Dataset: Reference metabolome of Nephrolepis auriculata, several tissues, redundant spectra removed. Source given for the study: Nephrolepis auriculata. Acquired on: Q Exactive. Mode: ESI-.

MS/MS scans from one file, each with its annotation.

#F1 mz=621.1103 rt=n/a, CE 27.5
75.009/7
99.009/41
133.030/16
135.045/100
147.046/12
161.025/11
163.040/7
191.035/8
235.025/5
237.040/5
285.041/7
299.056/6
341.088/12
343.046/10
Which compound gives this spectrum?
Likely formula C27H26O17 ([M-H]-, ion C27H25O17-). Confidence 0.96.
Assigned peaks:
75.009 = C2H3O3-
99.009 = C4H3O3-
133.030 = C8H5O2-
135.045 = C8H7O2-
147.046 = C9H7O2-
161.025 = C9H5O3-
163.040 = C9H7O3-
191.035 = C10H7O4-
235.025 = C11H7O6-
237.040 = C11H9O6-
285.041 = C15H9O6-
341.088 = C15H17O9-
343.046 = C17H11O8-

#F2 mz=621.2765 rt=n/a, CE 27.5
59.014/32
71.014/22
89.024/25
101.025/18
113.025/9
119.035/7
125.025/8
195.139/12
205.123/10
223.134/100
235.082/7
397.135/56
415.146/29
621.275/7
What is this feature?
Composition C28H45O15-; not identified further. Confidence 0.96.
Assigned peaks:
59.014 = C2H3O2-
71.014 = C3H3O2-
89.024 = C3H5O3-
101.025 = C4H5O3-
113.025 = C5H5O3-
119.035 = C4H7O4-
125.025 = C6H5O3-
195.139 = C12H19O2-
205.123 = C13H17O2-
223.134 = C13H19O3-
235.082 = C9H15O7-
397.135 = C15H25O12-
415.146 = C15H27O13-
621.275 = precursor

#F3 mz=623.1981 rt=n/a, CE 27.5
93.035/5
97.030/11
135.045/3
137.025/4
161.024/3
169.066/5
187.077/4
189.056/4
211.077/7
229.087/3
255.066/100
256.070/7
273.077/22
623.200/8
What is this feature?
Likely formula C29H36O15 ([M-H]-, ion C29H35O15-). Confidence 0.99.
Assigned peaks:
93.035 = C6H5O-
97.030 = C5H5O2-
137.025 = C7H5O3-
169.066 = C12H9O-
187.077 = C12H11O2-
211.077 = C14H11O2-
255.066 = C15H11O4-
273.077 = C15H13O5-
623.200 = precursor

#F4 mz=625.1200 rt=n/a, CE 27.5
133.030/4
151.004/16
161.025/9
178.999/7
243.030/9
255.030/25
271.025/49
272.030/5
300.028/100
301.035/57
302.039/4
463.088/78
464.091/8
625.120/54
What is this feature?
[M-H]- of C30H26O15: 3-O-beta-(6''-trans-caffeoyl)-galactopyranosyl quercetin, O=C(C=Cc1ccc(O)c(O)c1)OCC1OC(Oc2c(-c3ccc(O)c(O)c3)oc3cc(O)cc(O)c3c2=O)C(O)C(O)C1O, or an isomer much like it. Class: Flavonoids. Confidence 0.92.
Assigned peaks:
161.025 = C9H5O3-
243.030 = C13H7O5-
300.028 = C15H8O7-•
625.120 = precursor
Ranked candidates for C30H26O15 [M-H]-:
3-O-beta-(6''-trans-caffeoyl)-galactopyranosyl quercetin, O=C(C=Cc1ccc(O)c(O)c1)OCC1OC(Oc2c(-c3ccc(O)c(O)c3)oc3cc(O)cc(O)c3c2=O)C(O)C(O)C1O 0.17
O=C(C=Cc1ccc(O)c(O)c1)OC1C(Oc2c(-c3ccc(O)c(O)c3)oc3cc(O)cc(O)c3c2=O)OC(CO)C(O)C1O 0.14
something else 0.69

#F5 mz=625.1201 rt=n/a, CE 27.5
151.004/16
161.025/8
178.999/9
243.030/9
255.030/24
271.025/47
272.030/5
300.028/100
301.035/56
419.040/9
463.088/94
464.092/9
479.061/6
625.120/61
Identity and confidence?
[M-H]- of C30H26O15: 3-O-beta-(6''-trans-caffeoyl)-galactopyranosyl quercetin, O=C(C=Cc1ccc(O)c(O)c1)OCC1OC(Oc2c(-c3ccc(O)c(O)c3)oc3cc(O)cc(O)c3c2=O)C(O)C(O)C1O, or an isomer much like it. Class: Flavonoids. Confidence 0.92.
Assigned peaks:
161.025 = C9H5O3-
243.030 = C13H7O5-
300.028 = C15H8O7-•
463.088 = C21H19O12-
625.120 = precursor
Ranked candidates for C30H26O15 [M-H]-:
3-O-beta-(6''-trans-caffeoyl)-galactopyranosyl quercetin, O=C(C=Cc1ccc(O)c(O)c1)OCC1OC(Oc2c(-c3ccc(O)c(O)c3)oc3cc(O)cc(O)c3c2=O)C(O)C(O)C1O 0.17
O=C(C=Cc1ccc(O)c(O)c1)OC1C(Oc2c(-c3ccc(O)c(O)c3)oc3cc(O)cc(O)c3c2=O)OC(CO)C(O)C1O 0.14
something else 0.69

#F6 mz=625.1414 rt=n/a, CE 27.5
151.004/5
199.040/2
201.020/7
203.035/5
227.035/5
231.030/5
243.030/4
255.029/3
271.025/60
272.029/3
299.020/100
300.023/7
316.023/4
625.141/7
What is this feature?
Likely formula C27H30O17 ([M-H]-, ion C27H29O17-). Confidence 0.98.
Assigned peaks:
203.035 = C11H7O4-
227.035 = C13H7O4-
231.030 = C12H7O5-
625.141 = precursor

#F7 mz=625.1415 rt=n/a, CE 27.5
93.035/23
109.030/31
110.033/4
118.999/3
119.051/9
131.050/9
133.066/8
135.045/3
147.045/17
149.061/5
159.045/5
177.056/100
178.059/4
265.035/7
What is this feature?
Likely formula C27H30O17 ([M-H]-, ion C27H29O17-). Confidence 0.86.
Assigned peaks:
93.035 = C6H5O-
109.030 = C6H5O2-
119.051 = C8H7O-
131.050 = C9H7O-
133.066 = C9H9O-
147.045 = C9H7O2-
149.061 = C9H9O2-
159.045 = C10H7O2-
177.056 = C10H9O3-
265.035 = C12H9O7-

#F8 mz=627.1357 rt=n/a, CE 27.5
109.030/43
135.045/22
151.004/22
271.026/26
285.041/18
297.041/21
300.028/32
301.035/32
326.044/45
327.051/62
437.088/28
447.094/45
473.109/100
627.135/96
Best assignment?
Likely formula C30H28O15 ([M-H]-, ion C30H27O15-). Confidence 0.98.
Assigned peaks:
109.030 = C6H5O2-
135.045 = C8H7O2-
285.041 = C15H9O6-
297.041 = C16H9O6-
300.028 = C15H8O7-•
301.035 = C15H9O7-
326.044 = C17H10O7-•
447.094 = C21H19O11-
473.109 = C23H21O11-
627.135 = precursor
Ranked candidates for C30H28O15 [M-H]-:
CC1OC(Oc2c(-c3ccc(O)c(O)c3)oc3c(C(CC(=O)O)c4ccc(O)c(O)c4)c(O)cc(O)c3c2=O)C(O)C(O)C1O (in silico) 0.16
something else 0.84

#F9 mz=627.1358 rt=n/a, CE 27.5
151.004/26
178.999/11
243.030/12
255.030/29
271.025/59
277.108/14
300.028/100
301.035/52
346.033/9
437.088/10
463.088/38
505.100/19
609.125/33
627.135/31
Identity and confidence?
Likely formula C30H28O15 ([M-H]-, ion C30H27O15-). Class: Flavonoids. Confidence 0.99.
Assigned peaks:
243.030 = C13H7O5-
300.028 = C15H8O7-•
463.088 = C21H19O12-
505.100 = C23H21O13-
627.135 = precursor

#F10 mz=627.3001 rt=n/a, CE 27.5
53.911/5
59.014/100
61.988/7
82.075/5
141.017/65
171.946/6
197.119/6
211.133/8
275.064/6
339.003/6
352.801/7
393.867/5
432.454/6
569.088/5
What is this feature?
Formula only (level 4): ion C23H47F3N4O10P-; adduct uncertain.
Assigned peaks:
59.014 = C2H3O2-
171.946 = CFNO6P-
197.119 = C11H17O3-

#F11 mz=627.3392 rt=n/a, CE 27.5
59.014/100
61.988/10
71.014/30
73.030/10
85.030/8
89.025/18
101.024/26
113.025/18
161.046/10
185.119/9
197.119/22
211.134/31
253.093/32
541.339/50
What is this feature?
Composition C32H51O12-; not identified further. Confidence 0.91.
Assigned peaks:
59.014 = C2H3O2-
71.014 = C3H3O2-
73.030 = C3H5O2-
85.030 = C4H5O2-
89.025 = C3H5O3-
101.024 = C4H5O3-
113.025 = C5H5O3-
161.046 = C6H9O5-
185.119 = C10H17O3-
197.119 = C11H17O3-
211.134 = C12H19O3-
253.093 = C9H17O8-
541.339 = C29H49O9- loss of C3H2O3

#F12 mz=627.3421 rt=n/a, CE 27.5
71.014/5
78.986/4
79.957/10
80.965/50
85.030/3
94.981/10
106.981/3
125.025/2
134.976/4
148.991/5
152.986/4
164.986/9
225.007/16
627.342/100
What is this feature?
Likely formula C29H56O12S ([M-H]-, ion C29H55O12S-). Confidence 0.98.
Assigned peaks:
71.014 = C3H3O2-
78.986 = CH3O2S-
80.965 = HO3S-
85.030 = C4H5O2-
94.981 = CH3O3S-
106.981 = C2H3O3S-
125.025 = C6H5O3-
134.976 = C3H3O4S-
148.991 = C4H5O4S-
152.986 = C3H5O5S-
164.986 = C4H5O5S-
225.007 = C6H9O7S-
627.342 = precursor
